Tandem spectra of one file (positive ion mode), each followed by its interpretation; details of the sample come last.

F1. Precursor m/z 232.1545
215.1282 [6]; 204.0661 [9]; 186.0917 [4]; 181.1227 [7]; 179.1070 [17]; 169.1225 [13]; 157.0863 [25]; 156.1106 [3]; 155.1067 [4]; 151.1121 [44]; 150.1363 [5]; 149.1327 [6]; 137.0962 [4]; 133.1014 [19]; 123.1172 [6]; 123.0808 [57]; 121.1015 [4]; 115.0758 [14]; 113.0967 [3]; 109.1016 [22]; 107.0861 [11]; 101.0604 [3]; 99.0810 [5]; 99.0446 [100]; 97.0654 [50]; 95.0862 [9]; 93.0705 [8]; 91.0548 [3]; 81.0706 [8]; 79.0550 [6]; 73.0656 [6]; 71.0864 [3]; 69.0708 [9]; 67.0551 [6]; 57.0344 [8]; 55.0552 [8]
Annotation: The ion is C11H22NO4+. Confidence 1.00. Eluted at 12.1 min.
Fragment ions: 55.0552 = C4H7+ | 57.0344 = C3H5O+ | 67.0551 = C5H7+ | 69.0708 = C5H9+ | 73.0656 = C4H9O+ | 79.0550 = C6H7+ | 81.0706 = C6H9+ | 93.0705 = C7H9+ | 95.0862 = C7H11+ | 97.0654 = C6H9O+ | 99.0446 = C5H7O2+ | 99.0810 = C6H11O+ | 107.0861 = C8H11+ | 109.1016 = C8H13+ | 115.0758 = C6H11O2+ | 121.1015 = C9H13+ | 123.0808 = C8H11O+ | 123.1172 = C9H15+ | 133.1014 = C10H13+ (loss of CH9NO4) | 137.0962 = C9H13O+ (loss of C2H9NO3) | 151.1121 = C10H15O+ (loss of CH7NO3) | 157.0863 = C8H13O3+ (loss of C3H9NO) | 169.1225 = C10H17O2+ (loss of CH5NO2) | 179.1070 = C11H15O2+ (loss of 2 H2O + NH3) | 215.1282 = C11H19O4+ (loss of NH3)

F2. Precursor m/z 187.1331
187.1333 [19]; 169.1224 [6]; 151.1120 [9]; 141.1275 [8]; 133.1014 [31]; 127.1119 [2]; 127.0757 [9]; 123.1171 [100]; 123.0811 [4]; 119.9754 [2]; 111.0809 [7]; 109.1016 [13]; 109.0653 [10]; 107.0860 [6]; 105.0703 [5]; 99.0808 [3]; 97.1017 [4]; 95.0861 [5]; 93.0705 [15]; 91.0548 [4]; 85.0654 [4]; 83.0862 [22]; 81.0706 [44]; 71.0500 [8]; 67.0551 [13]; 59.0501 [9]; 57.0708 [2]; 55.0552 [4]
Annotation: Level 3: related to the [M+H]+ ion of 3-hydroxy-8-undecenoic acid, CCC=CCCCCC(O)CC(=O)O, with -CH2 (-14.0157 Da). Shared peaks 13, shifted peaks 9. So [M+H]+ of C10H18O3. The formula is firmer than the structure. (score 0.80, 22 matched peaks). Eluted at 12.3 min.
Fragment ions: 55.0552 = C4H7+ | 57.0708 = C4H9+ | 59.0501 = C3H7O+ | 67.0551 = C5H7+ | 71.0500 = C4H7O+ | 81.0706 = C6H9+ | 83.0862 = C6H11+ | 85.0654 = C5H9O+ | 91.0548 = C7H7+ (loss of C3H12O3) | 93.0705 = C7H9+ (loss of C3H10O3) | 95.0861 = C7H11+ (loss of C3H8O3) | 97.1017 = C7H13+ (loss of C3H6O3) | 105.0703 = C8H9+ (loss of C2H10O3) | 107.0860 = C8H11+ (loss of C2H8O3) | 109.0653 = C7H9O+ (loss of C3H10O2) | 109.1016 = C8H13+ (loss of C2H6O3) | 123.0811 = C8H11O+ (loss of C2H8O2) | 123.1171 = C9H15+ (loss of CH2O2 + H2O) | 127.0757 = C7H11O2+ (loss of C3H8O) | 127.1119 = C8H15O+ (loss of C2H4O2) | 133.1014 = C10H13+ (loss of 3 H2O) | 141.1275 = C9H17O+ (loss of CH2O2) | 151.1120 = C10H15O+ (loss of 2 H2O) | 169.1224 = C10H17O2+ (loss of H2O) | 187.1333 = C10H19O3+ precursor

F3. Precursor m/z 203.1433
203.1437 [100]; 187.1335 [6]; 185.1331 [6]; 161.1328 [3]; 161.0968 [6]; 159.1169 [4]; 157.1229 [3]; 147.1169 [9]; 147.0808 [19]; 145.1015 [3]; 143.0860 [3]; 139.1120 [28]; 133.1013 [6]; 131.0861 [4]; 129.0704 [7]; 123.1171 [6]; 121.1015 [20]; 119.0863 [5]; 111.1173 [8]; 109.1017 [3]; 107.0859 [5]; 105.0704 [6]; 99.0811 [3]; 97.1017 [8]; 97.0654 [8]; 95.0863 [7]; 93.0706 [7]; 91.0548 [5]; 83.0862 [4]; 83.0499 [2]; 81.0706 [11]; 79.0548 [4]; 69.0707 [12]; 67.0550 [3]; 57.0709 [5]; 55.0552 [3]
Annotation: The ion is C14H19O+. Confidence 0.99. Eluted at 12.3 min.
Fragment ions: 55.0552 = C4H7+ | 57.0709 = C4H9+ | 67.0550 = C5H7+ | 69.0707 = C5H9+ | 79.0548 = C6H7+ | 81.0706 = C6H9+ | 83.0499 = C5H7O+ | 83.0862 = C6H11+ | 91.0548 = C7H7+ | 93.0706 = C7H9+ | 95.0863 = C7H11+ | 97.0654 = C6H9O+ | 97.1017 = C7H13+ | 99.0811 = C6H11O+ | 105.0704 = C8H9+ (loss of C6H10O) | 107.0859 = C8H11+ (loss of C6H8O) | 109.1017 = C8H13+ (loss of C6H6O) | 111.1173 = C8H15+ (loss of C6H4O) | 119.0863 = C9H11+ (loss of C5H8O) | 121.1015 = C9H13+ (loss of C5H6O) | 123.1171 = C9H15+ (loss of C5H4O) | 129.0704 = C10H9+ (loss of C4H10O) | 131.0861 = C10H11+ (loss of C4H8O) | 133.1013 = C10H13+ (loss of C4H6O) | 139.1120 = C9H15O+ (loss of C5H4) | 143.0860 = C11H11+ (loss of C3H8O) | 145.1015 = C11H13+ (loss of C3H6O) | 147.0808 = C10H11O+ (loss of C4H8) | 147.1169 = C11H15+ (loss of C3H4O) | 159.1169 = C12H15+ (loss of C2H4O) | 161.0968 = C11H13O+ (loss of C3H6) | 161.1328 = C12H17+ (loss of C2H2O) | 185.1331 = C14H17+ (loss of H2O) | 203.1437 = C14H19O+ precursor

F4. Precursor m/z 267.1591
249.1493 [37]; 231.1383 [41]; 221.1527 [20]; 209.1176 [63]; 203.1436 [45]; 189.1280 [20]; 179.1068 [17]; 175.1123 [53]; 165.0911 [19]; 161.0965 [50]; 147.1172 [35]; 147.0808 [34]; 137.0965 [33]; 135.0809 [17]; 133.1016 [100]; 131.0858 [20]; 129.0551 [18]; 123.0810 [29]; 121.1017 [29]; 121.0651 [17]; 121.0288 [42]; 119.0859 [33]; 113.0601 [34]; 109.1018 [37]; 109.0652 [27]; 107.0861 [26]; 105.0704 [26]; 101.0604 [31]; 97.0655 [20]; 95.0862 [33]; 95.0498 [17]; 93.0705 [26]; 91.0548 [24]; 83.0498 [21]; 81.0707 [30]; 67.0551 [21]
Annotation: The ion is C15H23O4+. Confidence 1.00. Eluted at 12.2 min.
Fragment ions: 67.0551 = C5H7+ | 81.0707 = C6H9+ | 83.0498 = C5H7O+ | 91.0548 = C7H7+ | 93.0705 = C7H9+ | 95.0498 = C6H7O+ | 95.0862 = C7H11+ | 97.0655 = C6H9O+ | 101.0604 = C5H9O2+ | 105.0704 = C8H9+ | 107.0861 = C8H11+ | 109.0652 = C7H9O+ | 109.1018 = C8H13+ | 113.0601 = C6H9O2+ | 119.0859 = C9H11+ | 121.0288 = C7H5O2+ | 121.0651 = C8H9O+ | 121.1017 = C9H13+ | 123.0810 = C8H11O+ | 129.0551 = C6H9O3+ | 131.0858 = C10H11+ | 133.1016 = C10H13+ | 135.0809 = C9H11O+ | 137.0965 = C9H13O+ | 147.0808 = C10H11O+ | 147.1172 = C11H15+ | 161.0965 = C11H13O+ | 165.0911 = C10H13O2+ | 175.1123 = C12H15O+ (loss of C3H8O3) | 179.1068 = C11H15O2+ (loss of C4H8O2) | 189.1280 = C13H17O+ (loss of C2H6O3) | 203.1436 = C14H19O+ (loss of CH2O2 + H2O) | 209.1176 = C12H17O3+ (loss of C3H6O) | 231.1383 = C15H19O2+ (loss of 2 H2O) | 249.1493 = C15H21O3+ (loss of H2O)

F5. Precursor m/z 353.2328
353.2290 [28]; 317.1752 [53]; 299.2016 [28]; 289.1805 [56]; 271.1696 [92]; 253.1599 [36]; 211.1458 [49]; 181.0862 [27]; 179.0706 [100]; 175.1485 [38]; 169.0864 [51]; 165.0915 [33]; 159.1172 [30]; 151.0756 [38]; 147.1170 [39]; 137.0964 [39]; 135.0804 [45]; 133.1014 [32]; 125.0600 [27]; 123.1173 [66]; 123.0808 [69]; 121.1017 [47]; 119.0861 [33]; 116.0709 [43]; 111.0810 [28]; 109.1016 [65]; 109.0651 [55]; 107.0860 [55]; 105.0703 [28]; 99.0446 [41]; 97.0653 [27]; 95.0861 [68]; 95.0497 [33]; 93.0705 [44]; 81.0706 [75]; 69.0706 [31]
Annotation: Ion C20H33O5+, likely [M+H]+ of C20H32O5; structure open. Confidence 0.92. Eluted at 12.3 min.
Fragment ions: 69.0706 = C5H9+ | 81.0706 = C6H9+ | 93.0705 = C7H9+ | 95.0497 = C6H7O+ | 95.0861 = C7H11+ | 97.0653 = C6H9O+ | 99.0446 = C5H7O2+ | 105.0703 = C8H9+ | 107.0860 = C8H11+ | 109.0651 = C7H9O+ | 109.1016 = C8H13+ | 111.0810 = C7H11O+ | 119.0861 = C9H11+ | 121.1017 = C9H13+ | 123.0808 = C8H11O+ | 123.1173 = C9H15+ | 125.0600 = C7H9O2+ | 133.1014 = C10H13+ | 135.0804 = C9H11O+ | 137.0964 = C9H13O+ | 147.1170 = C11H15+ | 151.0756 = C9H11O2+ | 159.1172 = C12H15+ | 165.0915 = C10H13O2+ | 169.0864 = C9H13O3+ | 175.1485 = C13H19+ | 179.0706 = C10H11O3+ | 181.0862 = C10H13O3+ | 253.1599 = C18H21O+ | 271.1696 = C18H23O2+ (loss of C2H10O3) | 289.1805 = C18H25O3+ (loss of C2H8O2) | 299.2016 = C20H27O2+ (loss of 3 H2O)

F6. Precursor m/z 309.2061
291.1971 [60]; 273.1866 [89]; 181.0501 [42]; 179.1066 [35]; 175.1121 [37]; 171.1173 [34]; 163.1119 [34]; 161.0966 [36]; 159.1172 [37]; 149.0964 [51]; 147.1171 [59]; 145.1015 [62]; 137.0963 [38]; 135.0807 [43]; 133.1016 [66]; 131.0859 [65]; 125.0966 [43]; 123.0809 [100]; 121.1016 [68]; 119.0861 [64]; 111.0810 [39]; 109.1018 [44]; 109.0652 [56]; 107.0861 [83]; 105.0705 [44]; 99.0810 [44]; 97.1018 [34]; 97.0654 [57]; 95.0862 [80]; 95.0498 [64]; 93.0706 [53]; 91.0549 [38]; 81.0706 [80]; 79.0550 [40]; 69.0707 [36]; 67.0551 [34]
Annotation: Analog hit: FA 18:2;O3 | [M+H-H2O]+ | delta -2.0157 | -H2. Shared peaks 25, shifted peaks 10. Ion formula C18H29O4+. The scaffold is a hypothesis. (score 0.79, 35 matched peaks). Eluted at 12.1 min.
Fragment ions: 67.0551 = C5H7+ | 69.0707 = C5H9+ | 79.0550 = C6H7+ | 81.0706 = C6H9+ | 91.0549 = C7H7+ | 93.0706 = C7H9+ | 95.0498 = C6H7O+ | 95.0862 = C7H11+ | 97.0654 = C6H9O+ | 97.1018 = C7H13+ | 105.0705 = C8H9+ | 107.0861 = C8H11+ | 109.0652 = C7H9O+ | 109.1018 = C8H13+ | 111.0810 = C7H11O+ | 119.0861 = C9H11+ | 121.1016 = C9H13+ | 123.0809 = C8H11O+ | 125.0966 = C8H13O+ | 131.0859 = C10H11+ | 133.1016 = C10H13+ | 135.0807 = C9H11O+ | 137.0963 = C9H13O+ | 145.1015 = C11H13+ | 147.1171 = C11H15+ | 149.0964 = C10H13O+ | 159.1172 = C12H15+ | 161.0966 = C11H13O+ | 163.1119 = C11H15O+ | 175.1121 = C12H15O+ | 273.1866 = C18H25O2+ (loss of 2 H2O) | 291.1971 = C18H27O3+ (loss of H2O)

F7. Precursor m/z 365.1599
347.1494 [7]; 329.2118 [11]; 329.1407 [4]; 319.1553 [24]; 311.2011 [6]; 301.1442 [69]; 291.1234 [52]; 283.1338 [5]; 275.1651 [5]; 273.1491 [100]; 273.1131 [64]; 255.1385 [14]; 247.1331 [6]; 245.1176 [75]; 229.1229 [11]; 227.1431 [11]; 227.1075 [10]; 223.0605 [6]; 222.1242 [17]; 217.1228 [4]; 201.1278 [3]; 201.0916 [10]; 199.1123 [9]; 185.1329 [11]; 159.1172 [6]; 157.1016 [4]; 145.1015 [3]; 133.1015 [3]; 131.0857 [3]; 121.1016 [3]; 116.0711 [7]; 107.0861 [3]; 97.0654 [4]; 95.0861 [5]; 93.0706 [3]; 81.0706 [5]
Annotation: Ion C19H25O7+, likely [M+H]+ of C19H24O7; structure open. Confidence 0.87. Eluted at 12.1 min.
Fragment ions: 81.0706 = C6H9+ | 95.0861 = C7H11+ | 157.1016 = C12H13+ | 159.1172 = C12H15+ | 185.1329 = C14H17+ | 199.1123 = C14H15O+ | 201.0916 = C13H13O2+ | 223.0605 = C11H11O5+ | 227.1075 = C15H15O2+ | 227.1431 = C16H19O+ | 229.1229 = C15H17O2+ | 245.1176 = C15H17O3+ | 247.1331 = C15H19O3+ | 255.1385 = C17H19O2+ | 273.1131 = C16H17O4+ (loss of C3H8O3) | 273.1491 = C17H21O3+ (loss of C2H4O4) | 275.1651 = C17H23O3+ (loss of C2H2O4) | 283.1338 = C18H19O3+ (loss of CH6O4) | 291.1234 = C16H19O5+ (loss of C3H6O2) | 301.1442 = C18H21O4+ (loss of CH2O2 + H2O) | 319.1553 = C18H23O5+ (loss of CH2O2) | 329.1407 = C19H21O5+ (loss of 2 H2O) | 347.1494 = C19H23O6+ (loss of H2O)

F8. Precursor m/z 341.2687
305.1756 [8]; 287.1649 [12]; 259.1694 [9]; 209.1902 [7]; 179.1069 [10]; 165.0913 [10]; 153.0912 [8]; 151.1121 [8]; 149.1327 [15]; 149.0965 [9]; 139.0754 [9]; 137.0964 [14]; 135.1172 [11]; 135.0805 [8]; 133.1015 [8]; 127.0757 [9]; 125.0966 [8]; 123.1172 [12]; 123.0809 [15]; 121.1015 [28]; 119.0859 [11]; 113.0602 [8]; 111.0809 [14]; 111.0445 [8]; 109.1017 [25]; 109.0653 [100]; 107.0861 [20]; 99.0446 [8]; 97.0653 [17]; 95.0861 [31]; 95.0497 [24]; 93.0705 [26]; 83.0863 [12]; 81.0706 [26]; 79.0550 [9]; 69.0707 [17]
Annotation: The ion is C20H37O4+. Confidence 1.00. Eluted at 12.1 min.
Fragment ions: 69.0707 = C5H9+ | 79.0550 = C6H7+ | 81.0706 = C6H9+ | 83.0863 = C6H11+ | 93.0705 = C7H9+ | 95.0497 = C6H7O+ | 95.0861 = C7H11+ | 97.0653 = C6H9O+ | 99.0446 = C5H7O2+ | 107.0861 = C8H11+ | 109.0653 = C7H9O+ | 109.1017 = C8H13+ | 111.0445 = C6H7O2+ | 111.0809 = C7H11O+ | 113.0602 = C6H9O2+ | 119.0859 = C9H11+ | 121.1015 = C9H13+ | 123.0809 = C8H11O+ | 123.1172 = C9H15+ | 125.0966 = C8H13O+ | 127.0757 = C7H11O2+ | 133.1015 = C10H13+ | 135.0805 = C9H11O+ | 135.1172 = C10H15+ | 137.0964 = C9H13O+ | 139.0754 = C8H11O2+ | 149.0965 = C10H13O+ | 149.1327 = C11H17+ | 151.1121 = C10H15O+ | 153.0912 = C9H13O2+ | 165.0913 = C10H13O2+ | 179.1069 = C11H15O2+ | 209.1902 = C14H25O+

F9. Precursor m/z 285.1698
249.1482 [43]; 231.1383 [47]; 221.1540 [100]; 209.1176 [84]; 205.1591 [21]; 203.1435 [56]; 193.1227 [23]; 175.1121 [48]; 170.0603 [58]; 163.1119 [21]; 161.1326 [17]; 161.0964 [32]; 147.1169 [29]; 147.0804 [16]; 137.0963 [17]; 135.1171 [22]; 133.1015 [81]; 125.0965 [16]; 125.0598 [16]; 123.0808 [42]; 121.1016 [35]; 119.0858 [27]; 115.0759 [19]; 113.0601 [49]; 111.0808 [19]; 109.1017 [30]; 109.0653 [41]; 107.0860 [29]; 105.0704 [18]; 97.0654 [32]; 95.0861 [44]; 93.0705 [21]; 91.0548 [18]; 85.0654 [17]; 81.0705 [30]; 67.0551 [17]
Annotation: Ion C15H25O5+, likely [M+H]+ of C15H24O5; structure open. Confidence 0.94. Eluted at 12.2 min.
Candidates for C15H24O5 [M+H]+, with the chance of each: Dihydroartemisinin, CC1CCC2C(C)C(O)OC3OC4(C)CCC1C32OO4 4% | CC1CCC2C(C)CCC3C(C)C(=O)OC(O1)C23OO 4% | CC1CCC2C(C)C(O)OC3OCC4(C)CC1C32OO4 3% | none of these 89%
Fragment ions: 67.0551 = C5H7+ | 81.0705 = C6H9+ | 85.0654 = C5H9O+ | 91.0548 = C7H7+ | 93.0705 = C7H9+ | 95.0861 = C7H11+ | 97.0654 = C6H9O+ | 105.0704 = C8H9+ | 107.0860 = C8H11+ | 109.0653 = C7H9O+ | 109.1017 = C8H13+ | 111.0808 = C7H11O+ | 113.0601 = C6H9O2+ | 115.0759 = C6H11O2+ | 119.0858 = C9H11+ | 121.1016 = C9H13+ | 123.0808 = C8H11O+ | 125.0598 = C7H9O2+ | 125.0965 = C8H13O+ | 133.1015 = C10H13+ | 135.1171 = C10H15+ | 137.0963 = C9H13O+ | 147.0804 = C10H11O+ | 147.1169 = C11H15+ | 161.1326 = C12H17+ | 163.1119 = C11H15O+ | 175.1121 = C12H15O+ | 193.1227 = C12H17O2+ (loss of C3H8O3) | 203.1435 = C14H19O+ (loss of CH6O4) | 205.1591 = C14H21O+ (loss of CH4O4) | 209.1176 = C12H17O3+ (loss of C3H8O2) | 221.1540 = C14H21O2+ (loss of CH2O2 + H2O) | 231.1383 = C15H19O2+ (loss of 3 H2O)

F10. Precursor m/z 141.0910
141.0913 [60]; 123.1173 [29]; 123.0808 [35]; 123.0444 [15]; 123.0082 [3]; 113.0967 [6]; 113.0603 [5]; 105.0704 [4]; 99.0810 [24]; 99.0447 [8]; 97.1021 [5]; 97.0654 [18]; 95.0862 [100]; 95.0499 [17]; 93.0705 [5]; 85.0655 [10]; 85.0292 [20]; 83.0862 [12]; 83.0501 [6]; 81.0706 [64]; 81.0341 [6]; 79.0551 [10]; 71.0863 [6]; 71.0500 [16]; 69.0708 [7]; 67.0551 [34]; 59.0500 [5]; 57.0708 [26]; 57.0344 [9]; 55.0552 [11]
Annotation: The ion is C8H13O2+. Confidence 1.00. Eluted at 12.2 min.
Fragment ions: 55.0552 = C4H7+ (loss of C4H6O2) | 57.0344 = C3H5O+ (loss of C5H8O) | 57.0708 = C4H9+ (loss of C4H4O2) | 59.0500 = C3H7O+ (loss of C5H6O) | 67.0551 = C5H7+ (loss of C3H6O2) | 69.0708 = C5H9+ (loss of C3H4O2) | 71.0500 = C4H7O+ (loss of C4H6O) | 71.0863 = C5H11+ (loss of C3H2O2) | 79.0551 = C6H7+ (loss of C2H6O2) | 81.0341 = C5H5O+ (loss of C3H8O) | 81.0706 = C6H9+ (loss of C2H4O2) | 83.0501 = C5H7O+ (loss of C3H6O) | 83.0862 = C6H11+ (loss of C2H2O2) | 85.0292 = C4H5O2+ (loss of C4H8) | 85.0655 = C5H9O+ (loss of C3H4O) | 93.0705 = C7H9+ (loss of CH4O2) | 95.0499 = C6H7O+ (loss of C2H6O) | 95.0862 = C7H11+ (loss of CH2O2) | 97.0654 = C6H9O+ (loss of C2H4O) | 97.1021 = C7H13+ (loss of CO2) | 99.0447 = C5H7O2+ (loss of C3H6) | 99.0810 = C6H11O+ (loss of C2H2O) | 113.0603 = C6H9O2+ (loss of C2H4) | 113.0967 = C7H13O+ (loss of CO) | 123.0808 = C8H11O+ (loss of H2O) | 141.0913 = C8H13O2+ precursor

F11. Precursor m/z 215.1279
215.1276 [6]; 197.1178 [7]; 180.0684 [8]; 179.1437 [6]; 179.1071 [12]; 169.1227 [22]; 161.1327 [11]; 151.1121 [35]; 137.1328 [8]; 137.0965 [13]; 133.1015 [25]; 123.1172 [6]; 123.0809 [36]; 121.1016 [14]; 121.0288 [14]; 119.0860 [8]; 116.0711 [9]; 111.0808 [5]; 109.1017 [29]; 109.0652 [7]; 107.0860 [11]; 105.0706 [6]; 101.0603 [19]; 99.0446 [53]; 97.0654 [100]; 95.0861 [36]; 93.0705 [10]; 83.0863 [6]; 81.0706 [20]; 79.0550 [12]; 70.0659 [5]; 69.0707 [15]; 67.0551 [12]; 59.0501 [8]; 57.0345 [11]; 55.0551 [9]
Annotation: Ion C11H19O4+, likely [M+H]+ of C11H18O4; structure open. Confidence 0.92. Eluted at 12.2 min.
Fragment ions: 55.0551 = C4H7+ | 57.0345 = C3H5O+ | 59.0501 = C3H7O+ | 67.0551 = C5H7+ | 69.0707 = C5H9+ | 79.0550 = C6H7+ | 81.0706 = C6H9+ | 83.0863 = C6H11+ | 93.0705 = C7H9+ | 95.0861 = C7H11+ | 97.0654 = C6H9O+ | 99.0446 = C5H7O2+ | 101.0603 = C5H9O2+ | 105.0706 = C8H9+ | 107.0860 = C8H11+ | 109.0652 = C7H9O+ | 109.1017 = C8H13+ | 111.0808 = C7H11O+ | 119.0860 = C9H11+ (loss of C2H8O4) | 121.1016 = C9H13+ (loss of C2H6O4) | 123.0809 = C8H11O+ (loss of C3H8O3) | 123.1172 = C9H15+ (loss of C2H4O4) | 133.1015 = C10H13+ (loss of CH6O4) | 137.0965 = C9H13O+ (loss of C2H6O3) | 137.1328 = C10H17+ (loss of CH2O4) | 151.1121 = C10H15O+ (loss of CH2O2 + H2O) | 169.1227 = C10H17O2+ (loss of CH2O2) | 179.1071 = C11H15O2+ (loss of 2 H2O) | 197.1178 = C11H17O3+ (loss of H2O) | 215.1276 = C11H19O4+ precursor

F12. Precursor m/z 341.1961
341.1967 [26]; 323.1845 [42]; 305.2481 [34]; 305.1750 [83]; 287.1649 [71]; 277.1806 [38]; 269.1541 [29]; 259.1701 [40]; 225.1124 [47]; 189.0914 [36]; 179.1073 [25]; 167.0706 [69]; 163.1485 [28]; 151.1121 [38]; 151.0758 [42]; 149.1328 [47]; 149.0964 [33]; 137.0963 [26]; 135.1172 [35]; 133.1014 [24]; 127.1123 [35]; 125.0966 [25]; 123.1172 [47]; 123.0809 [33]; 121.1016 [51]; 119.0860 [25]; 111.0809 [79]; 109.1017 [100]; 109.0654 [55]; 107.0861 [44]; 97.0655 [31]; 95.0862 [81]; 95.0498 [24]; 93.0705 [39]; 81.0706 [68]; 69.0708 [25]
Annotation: The ion is C18H29O6+. Confidence 0.99. Eluted at 12.2 min.
Fragment ions: 69.0708 = C5H9+ | 81.0706 = C6H9+ | 93.0705 = C7H9+ | 95.0498 = C6H7O+ | 95.0862 = C7H11+ | 97.0655 = C6H9O+ | 107.0861 = C8H11+ | 109.0654 = C7H9O+ | 109.1017 = C8H13+ | 111.0809 = C7H11O+ | 119.0860 = C9H11+ | 121.1016 = C9H13+ | 123.0809 = C8H11O+ | 123.1172 = C9H15+ | 125.0966 = C8H13O+ | 127.1123 = C8H15O+ | 133.1014 = C10H13+ | 135.1172 = C10H15+ | 137.0963 = C9H13O+ | 149.0964 = C10H13O+ | 149.1328 = C11H17+ | 151.0758 = C9H11O2+ | 151.1121 = C10H15O+ | 163.1485 = C12H19+ | 167.0706 = C9H11O3+ | 179.1073 = C11H15O2+ | 225.1124 = C12H17O4+ | 259.1701 = C17H23O2+ (loss of CH6O4) | 269.1541 = C18H21O2+ (loss of H8O4) | 277.1806 = C17H25O3+ (loss of CH2O2 + H2O) | 287.1649 = C18H23O3+ (loss of 3 H2O) | 305.1750 = C18H25O4+ (loss of 2 H2O) | 341.1967 = C18H29O6+ precursor

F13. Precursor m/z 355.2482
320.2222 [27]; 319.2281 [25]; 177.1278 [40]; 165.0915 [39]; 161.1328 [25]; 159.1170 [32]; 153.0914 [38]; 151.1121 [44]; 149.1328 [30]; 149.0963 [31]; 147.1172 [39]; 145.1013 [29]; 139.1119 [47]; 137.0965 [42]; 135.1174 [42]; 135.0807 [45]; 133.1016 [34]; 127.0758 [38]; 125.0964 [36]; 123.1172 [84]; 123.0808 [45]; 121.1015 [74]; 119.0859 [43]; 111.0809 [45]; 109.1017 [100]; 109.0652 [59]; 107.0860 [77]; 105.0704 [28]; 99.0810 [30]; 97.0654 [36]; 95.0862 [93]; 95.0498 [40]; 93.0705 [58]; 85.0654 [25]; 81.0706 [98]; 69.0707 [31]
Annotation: Ion C20H35O5+, likely [M+H]+ of C20H34O5; structure open. Confidence 0.71. Eluted at 12.2 min.
Fragment ions: 69.0707 = C5H9+ | 81.0706 = C6H9+ | 85.0654 = C5H9O+ | 93.0705 = C7H9+ | 95.0498 = C6H7O+ | 95.0862 = C7H11+ | 97.0654 = C6H9O+ | 99.0810 = C6H11O+ | 105.0704 = C8H9+ | 107.0860 = C8H11+ | 109.0652 = C7H9O+ | 109.1017 = C8H13+ | 111.0809 = C7H11O+ | 119.0859 = C9H11+ | 121.1015 = C9H13+ | 123.0808 = C8H11O+ | 123.1172 = C9H15+ | 125.0964 = C8H13O+ | 127.0758 = C7H11O2+ | 133.1016 = C10H13+ | 135.0807 = C9H11O+ | 135.1174 = C10H15+ | 137.0965 = C9H13O+ | 139.1119 = C9H15O+ | 145.1013 = C11H13+ | 147.1172 = C11H15+ | 149.0963 = C10H13O+ | 149.1328 = C11H17+ | 151.1121 = C10H15O+ | 153.0914 = C9H13O2+ | 159.1170 = C12H15+ | 161.1328 = C12H17+ | 165.0915 = C10H13O2+ | 177.1278 = C12H17O+ | 319.2281 = C20H31O3+ (loss of 2 H2O)

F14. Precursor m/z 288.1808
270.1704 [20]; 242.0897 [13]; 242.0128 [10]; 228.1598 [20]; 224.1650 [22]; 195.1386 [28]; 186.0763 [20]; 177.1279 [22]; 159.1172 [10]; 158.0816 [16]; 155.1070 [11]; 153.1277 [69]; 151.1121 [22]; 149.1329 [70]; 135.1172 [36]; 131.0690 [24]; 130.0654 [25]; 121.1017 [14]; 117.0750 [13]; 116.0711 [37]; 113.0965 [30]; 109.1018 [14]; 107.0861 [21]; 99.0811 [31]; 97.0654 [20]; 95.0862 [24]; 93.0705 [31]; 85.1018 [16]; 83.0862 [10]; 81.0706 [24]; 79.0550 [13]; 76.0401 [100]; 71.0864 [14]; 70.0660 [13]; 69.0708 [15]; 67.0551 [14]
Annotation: Ion C14H26NO5+, likely [M+H]+ of C14H25NO5; structure open. Likely class: Carboxylic acids and derivatives. Confidence 0.91. Eluted at 12.1 min.
Fragment ions: 67.0551 = C5H7+ | 69.0708 = C5H9+ | 70.0660 = C4H8N+ | 71.0864 = C5H11+ | 76.0401 = C2H6NO2+ | 79.0550 = C6H7+ | 81.0706 = C6H9+ | 83.0862 = C6H11+ | 85.1018 = C6H13+ | 93.0705 = C7H9+ | 95.0862 = C7H11+ | 97.0654 = C6H9O+ | 99.0811 = C6H11O+ | 107.0861 = C8H11+ | 109.1018 = C8H13+ | 113.0965 = C7H13O+ | 116.0711 = C5H10NO2+ | 121.1017 = C9H13+ | 130.0654 = C9H8N+ | 135.1172 = C10H15+ | 149.1329 = C11H17+ | 151.1121 = C10H15O+ | 153.1277 = C10H17O+ | 155.1070 = C9H15O2+ | 158.0816 = C7H12NO3+ | 159.1172 = C12H15+ | 177.1279 = C12H17O+ | 186.0763 = C8H12NO4+ | 195.1386 = C12H19O2+ (loss of C2H7NO3) | 224.1650 = C13H22NO2+ (loss of CH2O2 + H2O) | 228.1598 = C12H22NO3+ (loss of C2H4O2) | 270.1704 = C14H24NO4+ (loss of H2O)

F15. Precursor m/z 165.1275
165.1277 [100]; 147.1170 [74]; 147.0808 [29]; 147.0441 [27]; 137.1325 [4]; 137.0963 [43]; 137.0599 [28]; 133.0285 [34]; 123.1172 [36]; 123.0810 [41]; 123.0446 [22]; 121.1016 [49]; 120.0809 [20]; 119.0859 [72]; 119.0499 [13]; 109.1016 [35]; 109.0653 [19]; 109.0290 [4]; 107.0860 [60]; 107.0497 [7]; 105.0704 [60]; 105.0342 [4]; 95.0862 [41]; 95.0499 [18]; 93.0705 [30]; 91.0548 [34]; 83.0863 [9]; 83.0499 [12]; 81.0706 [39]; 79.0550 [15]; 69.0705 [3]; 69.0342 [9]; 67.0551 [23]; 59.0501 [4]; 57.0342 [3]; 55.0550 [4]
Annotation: The ion is best explained as C11H17O+. Eluted at 12.1 min.
Fragment ions: 55.0550 = C4H7+ | 57.0342 = C3H5O+ | 59.0501 = C3H7O+ | 67.0551 = C5H7+ (loss of C6H10O) | 69.0342 = C4H5O+ (loss of C7H12) | 69.0705 = C5H9+ (loss of C6H8O) | 79.0550 = C6H7+ (loss of C5H10O) | 81.0706 = C6H9+ (loss of C5H8O) | 83.0499 = C5H7O+ (loss of C6H10) | 83.0863 = C6H11+ (loss of C5H6O) | 91.0548 = C7H7+ (loss of C4H10O) | 93.0705 = C7H9+ (loss of C4H8O) | 95.0499 = C6H7O+ (loss of C5H10) | 95.0862 = C7H11+ (loss of C4H6O) | 105.0704 = C8H9+ (loss of C3H8O) | 107.0497 = C7H7O+ (loss of C4H10) | 107.0860 = C8H11+ (loss of C3H6O) | 109.0653 = C7H9O+ (loss of C4H8) | 109.1016 = C8H13+ (loss of C3H4O) | 119.0859 = C9H11+ (loss of C2H6O) | 121.1016 = C9H13+ (loss of C2H4O) | 123.0810 = C8H11O+ (loss of C3H6) | 123.1172 = C9H15+ (loss of C2H2O) | 137.0963 = C9H13O+ (loss of C2H4) | 137.1325 = C10H17+ (loss of CO) | 147.1170 = C11H15+ (loss of H2O) | 165.1277 = C11H17O+ precursor

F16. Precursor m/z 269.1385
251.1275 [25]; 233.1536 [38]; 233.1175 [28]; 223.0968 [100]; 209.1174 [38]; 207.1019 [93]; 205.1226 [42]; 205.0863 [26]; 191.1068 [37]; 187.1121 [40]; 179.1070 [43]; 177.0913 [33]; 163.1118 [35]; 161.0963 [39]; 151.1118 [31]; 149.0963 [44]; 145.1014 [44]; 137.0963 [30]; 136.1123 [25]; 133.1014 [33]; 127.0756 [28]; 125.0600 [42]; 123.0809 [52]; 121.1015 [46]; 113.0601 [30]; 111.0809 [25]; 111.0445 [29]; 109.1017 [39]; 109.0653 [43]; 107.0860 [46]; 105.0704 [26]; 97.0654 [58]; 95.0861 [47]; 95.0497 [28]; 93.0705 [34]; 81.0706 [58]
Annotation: The ion is C14H21O5+. Confidence 0.99. Eluted at 12.1 min.
Fragment ions: 81.0706 = C6H9+ | 93.0705 = C7H9+ | 95.0497 = C6H7O+ | 95.0861 = C7H11+ | 97.0654 = C6H9O+ | 105.0704 = C8H9+ | 107.0860 = C8H11+ | 109.0653 = C7H9O+ | 109.1017 = C8H13+ | 111.0445 = C6H7O2+ | 111.0809 = C7H11O+ | 113.0601 = C6H9O2+ | 121.1015 = C9H13+ | 123.0809 = C8H11O+ | 125.0600 = C7H9O2+ | 127.0756 = C7H11O2+ | 133.1014 = C10H13+ | 137.0963 = C9H13O+ | 145.1014 = C11H13+ | 149.0963 = C10H13O+ | 151.1118 = C10H15O+ | 161.0963 = C11H13O+ | 163.1118 = C11H15O+ | 177.0913 = C11H13O2+ (loss of C3H8O3) | 179.1070 = C11H15O2+ (loss of C3H6O3) | 187.1121 = C13H15O+ (loss of CH6O4) | 191.1068 = C12H15O2+ (loss of C2H6O3) | 205.0863 = C12H13O3+ (loss of C2H8O2) | 205.1226 = C13H17O2+ (loss of CH2O2 + H2O) | 207.1019 = C12H15O3+ (loss of C2H6O2) | 209.1174 = C12H17O3+ (loss of C2H4O2) | 223.0968 = C12H15O4+ (loss of C2H6O) | 233.1175 = C14H17O3+ (loss of 2 H2O)

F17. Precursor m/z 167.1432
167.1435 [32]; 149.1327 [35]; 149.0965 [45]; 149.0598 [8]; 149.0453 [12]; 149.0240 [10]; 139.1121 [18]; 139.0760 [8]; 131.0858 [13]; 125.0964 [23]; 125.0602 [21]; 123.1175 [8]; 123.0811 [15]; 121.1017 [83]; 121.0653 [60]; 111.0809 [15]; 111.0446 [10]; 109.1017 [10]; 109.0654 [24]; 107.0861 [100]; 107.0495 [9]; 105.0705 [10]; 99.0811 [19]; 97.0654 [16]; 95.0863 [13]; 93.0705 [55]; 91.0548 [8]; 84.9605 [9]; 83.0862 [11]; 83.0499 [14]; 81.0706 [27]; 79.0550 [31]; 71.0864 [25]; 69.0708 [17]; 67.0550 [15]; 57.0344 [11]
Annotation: The ion is C11H19O+. Confidence 1.00. Eluted at 12.1 min.
Fragment ions: 57.0344 = C3H5O+ | 67.0550 = C5H7+ | 69.0708 = C5H9+ (loss of C6H10O) | 71.0864 = C5H11+ (loss of C6H8O) | 79.0550 = C6H7+ (loss of C5H12O) | 81.0706 = C6H9+ (loss of C5H10O) | 83.0499 = C5H7O+ (loss of C6H12) | 83.0862 = C6H11+ (loss of C5H8O) | 91.0548 = C7H7+ (loss of C4H12O) | 93.0705 = C7H9+ (loss of C4H10O) | 95.0863 = C7H11+ (loss of C4H8O) | 97.0654 = C6H9O+ (loss of C5H10) | 99.0811 = C6H11O+ (loss of C5H8) | 105.0705 = C8H9+ (loss of C3H10O) | 107.0861 = C8H11+ (loss of C3H8O) | 109.0654 = C7H9O+ (loss of C4H10) | 109.1017 = C8H13+ (loss of C3H6O) | 111.0809 = C7H11O+ (loss of C4H8) | 121.1017 = C9H13+ (loss of C2H6O) | 123.0811 = C8H11O+ (loss of C3H8) | 123.1175 = C9H15+ (loss of C2H4O) | 125.0964 = C8H13O+ (loss of C3H6) | 139.1121 = C9H15O+ (loss of C2H4) | 149.1327 = C11H17+ (loss of H2O) | 167.1435 = C11H19O+ precursor

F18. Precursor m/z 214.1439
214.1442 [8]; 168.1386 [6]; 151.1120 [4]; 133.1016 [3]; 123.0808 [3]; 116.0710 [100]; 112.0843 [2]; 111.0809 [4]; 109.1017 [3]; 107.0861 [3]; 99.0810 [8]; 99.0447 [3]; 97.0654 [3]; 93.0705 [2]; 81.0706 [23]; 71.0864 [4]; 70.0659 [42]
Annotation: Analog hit: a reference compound | CCCCCCCCCCCC(=O)N1CCCC1C(=O)O | [M+H]+ | delta -84.0939 | -C6H12. 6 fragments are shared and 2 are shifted. Likely C11H19NO3, observed as [M+H]+. Probably C6H12 fewer (shorter chain); the site is not known. The scaffold is a hypothesis. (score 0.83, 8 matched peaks). Eluted at 12.1 min.
Fragment ions: 70.0659 = C4H8N+ | 71.0864 = C5H11+ | 81.0706 = C6H9+ | 99.0810 = C6H11O+ | 109.1017 = C8H13+ | 116.0710 = C5H10NO2+ (loss of C6H10O) | 168.1386 = C10H18NO+ (loss of CH2O2) | 214.1442 = C11H20NO3+ precursor

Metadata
Species: Mus musculus
Acquired on: Q-Exactive
Preparation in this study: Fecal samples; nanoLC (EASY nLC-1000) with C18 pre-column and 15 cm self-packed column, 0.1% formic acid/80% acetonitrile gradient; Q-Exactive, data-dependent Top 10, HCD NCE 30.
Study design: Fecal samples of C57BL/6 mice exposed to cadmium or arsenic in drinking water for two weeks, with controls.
Sample: time: 2 weeks exposure; material: feces; method: nanoLC Q-Exactive positive DDA; medium: drinking water; strain: C57BL/6
Dataset: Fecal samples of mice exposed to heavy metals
